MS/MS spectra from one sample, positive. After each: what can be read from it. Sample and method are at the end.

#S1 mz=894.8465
strong (>30%): 88.1118
medium (5-30%): 81.0700 [C6H9+] 85.1013 [C6H13+] 95.0855 [C7H11+] 123.1163 [C9H15+] 477.2066 593.5471 [C38H73O4+] 621.5826 696.6094 [C42H82NO6+ (loss of C14H30)] 771.2772
Which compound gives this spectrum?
Ion formula C56H112NO6+; adduct and structure open. Likely class: Glycerolipids. Estimated probability 0.99. Observed at 28.1 min. Collision energy 30.

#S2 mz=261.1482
strong (>30%): 149.0228 [C8H5O3+ (loss of C8H16)]
medium (5-30%): 57.0699 [C4H9+] 71.0852 [C5H11+ (loss of C11H10O3)]
weak (<5%): 121.0278
Which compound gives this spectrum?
Ion formula C16H21O3+; adduct and structure open. Likely class: Benzene and substituted derivatives. Estimated probability 1.00. Observed at 28.1 min. Collision energy 30.

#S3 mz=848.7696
strong (>30%): 81.0698 [C6H9+] 83.0855 [C6H11+] 92.0097 95.0855 [C7H11+] 97.1009 [C7H13+] 549.4830 575.4997 [C37H67O4+] 577.5172 [C37H69O4+]
medium (5-30%): 67.0543 [C5H7+] 121.1009 [C9H13+]
Best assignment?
Ion formula C53H102NO6+; adduct and structure open. Likely class: Glycerolipids. Estimated probability 1.00. Observed at 28.1 min. Collision energy 30.

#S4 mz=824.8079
strong (>30%): 71.0852 [C5H11+] 85.1009 [C6H13+] 551.5063
medium (5-30%): 69.0699 [C5H9+] 81.0695 [C6H9+] 83.0854 [C6H11+] 92.0115 95.0851 [C7H11+] 109.1009 [C8H13+] 123.1159 [C9H15+]
What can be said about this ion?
Ion C52H106NO5+, likely [M+NH4]+ of C52H102O5; structure open. Likely class: Glycerolipids. Estimated probability 0.91. Observed at 28.1 min. Collision energy 30.

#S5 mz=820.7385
strong (>30%): 81.0697 [C6H9+] 95.0854 [C7H11+] 547.4713 [C35H63O4+] 549.4866 [C35H65O4+]
medium (5-30%): 57.0700 [C4H9+] 67.0542 [C5H7+] 69.0697 [C5H9+] 83.0854 [C6H11+] 97.1009 [C7H13+] 121.1008 [C9H13+]
What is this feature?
Level 3: TG 48:2 | C51H94O6 | [M+NH4]+. Observed at 28.2 min. Collision energy 30.

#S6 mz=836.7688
strong (>30%): 71.0854 [C5H11+] 81.0696 [C6H9+] 95.0854 [C7H11+] 537.4890 563.4999 [C36H67O4+] 565.5152 577.5169 [C37H69O4+]
medium (5-30%): 83.0853 [C6H11+] 85.1008 [C6H13+] 551.4999 [C35H67O4+]
Which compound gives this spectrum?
triacylglycerol; TG 49:1; C52H98O6; [M+NH4]+. Observed at 28.2 min. Collision energy 30.

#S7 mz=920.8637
strong (>30%): 71.0855 [C5H11+] 81.0698 [C6H9+] 83.0853 [C6H11+] 95.0851 [C7H11+] 97.1009 [C7H13+] 109.1009 [C8H13+] 537.4878 [C34H65O4+] 619.5638 [C40H75O4+] 647.5958 [C42H79O4+] 661.6049
Which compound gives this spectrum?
Ion formula C58H114NO6+; adduct and structure open. Estimated probability 0.93. Observed at 28.2 min. Collision energy 30.

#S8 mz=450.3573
strong (>30%): 60.0809 [C3H10N+]
medium (5-30%): 149.0229 [C8H5O3+]
What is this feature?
Tentative composition C27H48NO4+. Estimated probability 0.56. Observed at 28.2 min. Collision energy 30.

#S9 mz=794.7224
strong (>30%): 57.0700 [C4H9+] 71.0852 [C5H11+] 81.0697 [C6H9+] 83.0855 [C6H11+] 92.0094 95.0855 [C7H11+] 521.4564 [C33H61O4+] 523.4683 549.4845 [C35H65O4+]
medium (5-30%): 67.0541 [C5H7+]
Best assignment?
Level 3: TG 46:1 | C49H92O6 | [M+NH4]+. Observed at 28.2 min. Collision energy 30.

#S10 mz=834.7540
strong (>30%): 95.0856 [C7H11+] 109.1008 [C8H13+] 549.4853 [C35H65O4+] 561.4859 [C36H65O4+] 563.4980
medium (5-30%): 69.0695 [C5H9+] 81.0695 [C6H9+] 83.0851 [C6H11+] 535.4688 [C34H63O4+] 575.4968
Best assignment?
Level 3: TG 49:2 | C52H96O6 | [M+NH4]+. Observed at 28.2 min. Collision energy 30.

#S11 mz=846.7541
strong (>30%): 547.4654 575.4998 [C37H67O4+]
medium (5-30%): 67.0539 [C5H7+] 83.0854 [C6H11+] 93.0698 [C7H9+] 97.1009 [C7H13+] 121.1003 [C9H13+] 237.2207 [C16H29O+] 359.1775 815.8835
What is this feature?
Ion C53H100NO6+, likely [M+NH4]+ of C53H96O6; structure open. Likely class: Glycerolipids. Estimated probability 1.00. Observed at 28.2 min. Collision energy 30.

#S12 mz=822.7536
strong (>30%): 549.4868 [C35H65O4+] 551.5016 [C35H67O4+]
medium (5-30%): 57.0700 [C4H9+] 69.0697 [C5H9+] 71.0853 [C5H11+] 81.0695 [C6H9+] 83.0854 [C6H11+] 85.1009 [C6H13+] 95.0854 [C7H11+] 109.1008 [C8H13+]
What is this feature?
Lipid: TG 48:1 (C51H96O6, [M+NH4]+). Observed at 28.2 min. Collision energy 30.

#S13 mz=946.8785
strong (>30%): 67.0541 [C5H7+] 69.0697 [C5H9+] 81.0695 [C6H9+] 83.0854 [C6H11+] 88.1120 95.0855 [C7H11+] 97.1013 [C7H13+] 109.1008 [C8H13+] 647.5948 [C42H79O4+] 675.6306
Identity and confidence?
Ion formula C60H116NO6+; adduct and structure open. Likely class: Glycerolipids. Estimated probability 0.99. Observed at 28.2 min. Collision energy 30.

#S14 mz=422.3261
strong (>30%): 149.0226 [C8H5O3+]
medium (5-30%): 57.0700 [C4H9+] 71.0852 [C5H11+] 92.0105 102.1273 118.1487 132.8891 167.0333 [C8H7O4+] 207.7614 323.8429
Identity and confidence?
Ion C25H44NO4+, likely [M+NH4]+ of C25H40O4; structure open. Likely class: Benzene and substituted derivatives. Estimated probability 0.91. Observed at 28.2 min. Collision energy 30.

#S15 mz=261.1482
strong (>30%): 149.0228 [C8H5O3+ (loss of C8H16)]
medium (5-30%): 57.0699 [C4H9+] 71.0853 [C5H11+ (loss of C11H10O3)]
weak (<5%): 121.0279 [C7H5O2+ (loss of C9H16O)]
Which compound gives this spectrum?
Ion formula C16H21O3+; adduct and structure open. Likely class: Benzene and substituted derivatives. Estimated probability 1.00. Observed at 28.2 min. Collision energy 30.

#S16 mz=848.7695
strong (>30%): 67.0543 [C5H7+] 69.0700 [C5H9+] 81.0701 [C6H9+] 83.0855 [C6H11+] 95.0852 [C7H11+] 97.1010 [C7H13+] 109.1010 [C8H13+] 549.4802 575.5016 [C37H67O4+] 577.5174 [C37H69O4+]
Annotation?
Ion C53H102NO6+, likely [M+NH4]+ of C53H98O6; structure open. Likely class: Glycerolipids. Estimated probability 0.95. Observed at 28.2 min. Collision energy 30.

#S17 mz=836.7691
strong (>30%): 71.0855 [C5H11+] 92.0088 95.0855 [C7H11+] 563.4998 [C36H67O4+] 577.5175 [C37H69O4+]
medium (5-30%): 85.1010 [C6H13+] 537.4830 549.4852 [C35H65O4+] 551.4959 565.5127
Best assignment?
triacylglycerol; TG 49:1; C52H98O6; [M+NH4]+. Observed at 28.3 min. Collision energy 30.

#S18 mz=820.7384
strong (>30%): 81.0695 [C6H9+] 95.0854 [C7H11+] 547.4702 [C35H63O4+] 549.4873 [C35H65O4+]
medium (5-30%): 57.0700 [C4H9+] 69.0698 [C5H9+] 83.0853 [C6H11+] 92.0097 121.1011 [C9H13+] 135.1159 [C10H15+]
What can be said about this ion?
[M+NH4]+ of TG 48:2, C51H94O6 (rule-based lipid annotation). Observed at 28.3 min. Collision energy 30.

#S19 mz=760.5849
strong (>30%): 92.0061 92.0121 184.0737 [C5H15NO4P+]
medium (5-30%): 60.0186 86.0965 [C5H12N+] 330.0380 546.9294 581.6342 706.1752
What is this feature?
phosphatidylcholine; PC 34:1; C42H82NO8P; [M+H]+. Sum composition; the individual chains are not resolved. Observed at 28.3 min. Collision energy 30.

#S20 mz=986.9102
strong (>30%): 81.0695 [C6H9+] 83.0854 [C6H11+] 92.0062 92.0121 95.0852 [C7H11+] 97.1009 [C7H13+] 603.5320 [C39H71O4+] 687.6252 [C45H83O4+]
medium (5-30%): 121.1009 [C9H13+] 135.1170 [C10H15+]
Identity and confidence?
[M+NH4]+ of TG 60:3, C63H116O6 (rule-based lipid annotation). Sum composition; the individual chains are not resolved. Observed at 28.3 min. Collision energy 30.

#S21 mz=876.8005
strong (>30%): 69.0697 [C5H9+] 71.0854 [C5H11+] 74.0962 83.0854 [C6H11+] 92.0076 95.0855 [C7H11+] 97.1010 [C7H13+] 109.1009 [C8H13+] 135.1166 [C10H15+] 577.5186 [C37H69O4+]
Identity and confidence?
Ion formula C55H106NO6+; adduct and structure open. Likely class: Glycerolipids. Estimated probability 0.99. Observed at 28.3 min. Collision energy 30.

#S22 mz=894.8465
strong (>30%): 71.0854 [C5H11+] 81.0698 [C6H9+] 83.0854 [C6H11+] 88.1120 92.0080 95.0852 [C7H11+] 97.1010 [C7H13+] 109.1008 [C8H13+] 593.5487 [C38H73O4+] 607.5604
Best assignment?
Ion formula C56H112NO6+; adduct and structure open. Likely class: Glycerolipids. Estimated probability 0.99. Observed at 28.3 min. Collision energy 30.

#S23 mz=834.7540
strong (>30%): 67.0539 [C5H7+] 81.0697 [C6H9+] 83.0854 [C6H11+] 92.0126 95.0854 [C7H11+] 109.1014 [C8H13+] 121.1014 [C9H13+] 535.4679 549.4850 [C35H65O4+] 563.5080
What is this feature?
Ion formula C52H100NO6+; adduct and structure open. Likely class: Glycerolipids. Estimated probability 1.00. Observed at 28.3 min. Collision energy 30.

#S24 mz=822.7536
strong (>30%): 81.0695 [C6H9+] 95.0855 [C7H11+] 549.4864 [C35H65O4+] 551.5020 [C35H67O4+]
medium (5-30%): 57.0700 [C4H9+] 69.0697 [C5H9+] 71.0852 [C5H11+] 83.0854 [C6H11+] 97.1011 [C7H13+] 109.1009 [C8H13+]
Best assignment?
triacylglycerol; TG 48:1; C51H96O6; [M+NH4]+. Observed at 28.3 min. Collision energy 30.

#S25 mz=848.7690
strong (>30%): 71.0857 [C5H11+] 81.0701 [C6H9+] 83.0855 [C6H11+] 85.1013 [C6H13+] 92.0121 95.0857 [C7H11+] 97.1011 [C7H13+] 549.4863 [C35H65O4+] 575.5043 577.5152
Annotation?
triacylglycerol; TG 50:2; C53H98O6; [M+NH4]+. Observed at 28.4 min. Collision energy 30.

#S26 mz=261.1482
strong (>30%): 149.0228 [C8H5O3+ (loss of C8H16)]
medium (5-30%): 57.0700 [C4H9+] 71.0853 [C5H11+ (loss of C11H10O3)]
weak (<5%): 121.0279
Which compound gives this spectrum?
Ion formula C16H21O3+; adduct and structure open. Likely class: Benzene and substituted derivatives. Estimated probability 1.00. Observed at 28.4 min. Collision energy 30.

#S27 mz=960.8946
strong (>30%): 81.0695 [C6H9+] 83.0854 [C6H11+] 88.1120 92.0112 95.0855 [C7H11+] 97.1009 [C7H13+] 109.1008 [C8H13+] 577.5190 [C37H69O4+] 661.6147 687.6207
What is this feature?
Ion formula C61H118NO6+; adduct and structure open. Likely class: Glycerolipids. Estimated probability 1.00. Observed at 28.4 min. Collision energy 30.

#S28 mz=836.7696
strong (>30%): 95.0854 [C7H11+] 537.4893 549.4859 [C35H65O4+] 563.5006 [C36H67O4+] 565.5180 [C36H69O4+]
medium (5-30%): 71.0854 [C5H11+] 92.0077 109.1008 [C8H13+] 551.5010 [C35H67O4+] 577.5164 [C37H69O4+]
What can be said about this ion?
Lipid: TG 49:1 (C52H98O6, [M+NH4]+). Only the total of carbons and double bonds is known. Observed at 28.4 min. Collision energy 30.

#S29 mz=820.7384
strong (>30%): 81.0695 [C6H9+] 95.0855 [C7H11+] 547.4761 549.4859 [C35H65O4+]
medium (5-30%): 67.0541 [C5H7+] 69.0697 [C5H9+] 83.0854 [C6H11+] 109.1013 [C8H13+] 121.1009 [C9H13+] 135.1164 [C10H15+]
Which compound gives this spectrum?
Ion C51H98NO6+, likely [M+NH4]+ of C51H94O6; structure open. Likely class: Glycerolipids. Estimated probability 0.95. Observed at 28.4 min. Collision energy 30.

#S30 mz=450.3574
strong (>30%): 60.0807 [C3H10N+]
medium (5-30%): 149.0226 [C8H5O3+]
weak (<5%): 92.0077
Annotation?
Ion formula C27H48NO4+; adduct and structure open. Estimated probability 0.97. Observed at 28.4 min. Collision energy 30.

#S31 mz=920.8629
strong (>30%): 71.0852 [C5H11+] 74.0963 81.0696 [C6H9+] 85.1009 [C6H13+] 88.1119 95.0854 [C7H11+] 109.1013 [C8H13+] 535.4698 [C34H63O4+] 649.6094 [C42H81O4+] 661.6066
What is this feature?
Ion formula C58H114NO6+; adduct and structure open. Likely class: Glycerolipids. Estimated probability 0.98. Observed at 28.4 min. Collision energy 30.

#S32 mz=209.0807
strong (>30%): 149.0228 [C8H5O3+ (loss of C3H8O)]
Best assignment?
Ion C11H13O4+, likely [M+H]+ of C11H12O4; structure open. Likely class: Benzene and substituted derivatives. Estimated probability 1.00. Observed at 28.4 min. Collision energy 30.
Possible structures for C11H12O4 [M+H]+ (probability): 2-propoxycarbonylbenzoic acid, CCCOC(=O)c1ccccc1C(=O)O: 27% | something else: 73%

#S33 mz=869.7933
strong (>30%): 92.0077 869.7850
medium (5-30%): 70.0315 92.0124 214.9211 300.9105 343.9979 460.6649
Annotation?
Unknown. Observed at 28.4 min. Collision energy 30.

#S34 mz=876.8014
strong (>30%): 67.0541 [C5H7+] 95.0855 [C7H11+] 577.5161 [C37H69O4+]
medium (5-30%): 69.0698 [C5H9+] 74.0960 81.0700 [C6H9+] 97.1009 [C7H13+] 591.5359 603.5312 [C39H71O4+] 826.2892
What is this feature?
Ion formula C55H106NO6+; adduct and structure open. Likely class: Glycerolipids. Estimated probability 1.00. Observed at 28.4 min. Collision energy 30.

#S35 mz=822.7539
strong (>30%): 549.4866 [C35H65O4+] 551.5009 [C35H67O4+]
medium (5-30%): 57.0700 [C4H9+] 71.0854 [C5H11+] 81.0695 [C6H9+] 83.0854 [C6H11+] 85.1009 [C6H13+] 95.0853 [C7H11+] 97.1010 [C7H13+] 109.1008 [C8H13+]
What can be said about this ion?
Lipid: TG 48:1 (C51H96O6, [M+NH4]+). Sum composition; the individual chains are not resolved. Observed at 28.4 min. Collision energy 30.

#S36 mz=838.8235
strong (>30%): 71.0854 [C5H11+] 85.1009 [C6H13+] 92.0119
medium (5-30%): 81.0697 [C6H9+] 83.0854 [C6H11+] 95.0851 [C7H11+] 537.5242 [C35H69O3+] 551.5026 565.5383 579.5339
Which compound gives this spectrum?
Ion formula C53H108NO5+; adduct and structure open. Likely class: Glycerolipids. Estimated probability 0.98. Observed at 28.4 min. Collision energy 30.

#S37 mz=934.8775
strong (>30%): 71.0854 [C5H11+] 83.0854 [C6H11+] 88.1120 95.0855 [C7H11+] 97.1009 [C7H13+] 109.1007 [C8H13+] 551.5021 [C35H67O4+] 661.6108 [C43H81O4+]
medium (5-30%): 81.0697 [C6H9+] 102.1278
What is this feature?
Ion formula C59H116NO6+; adduct and structure open. Likely class: Glycerolipids. Estimated probability 1.00. Observed at 28.5 min. Collision energy 30.

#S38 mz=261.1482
strong (>30%): 149.0228 [C8H5O3+ (loss of C8H16)]
medium (5-30%): 57.0699 [C4H9+] 71.0853 [C5H11+ (loss of C11H10O3)]
weak (<5%): 121.0279 [C7H5O2+ (loss of C9H16O)]
Which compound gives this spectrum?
Ion formula C16H21O3+; adduct and structure open. Likely class: Benzene and substituted derivatives. Estimated probability 1.00. Observed at 28.5 min. Collision energy 30.

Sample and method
Source: Mus musculus
Acquired on: Thermo Q Exactive Orbitrap
Genotype: wild type
Material: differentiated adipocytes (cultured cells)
Treatment: even-chain fatty acid mix (FA 16:0, FA 16:1(9Z))
Dose: 100 uM
Strain: 3T3-L1
Time: 96 h
Study: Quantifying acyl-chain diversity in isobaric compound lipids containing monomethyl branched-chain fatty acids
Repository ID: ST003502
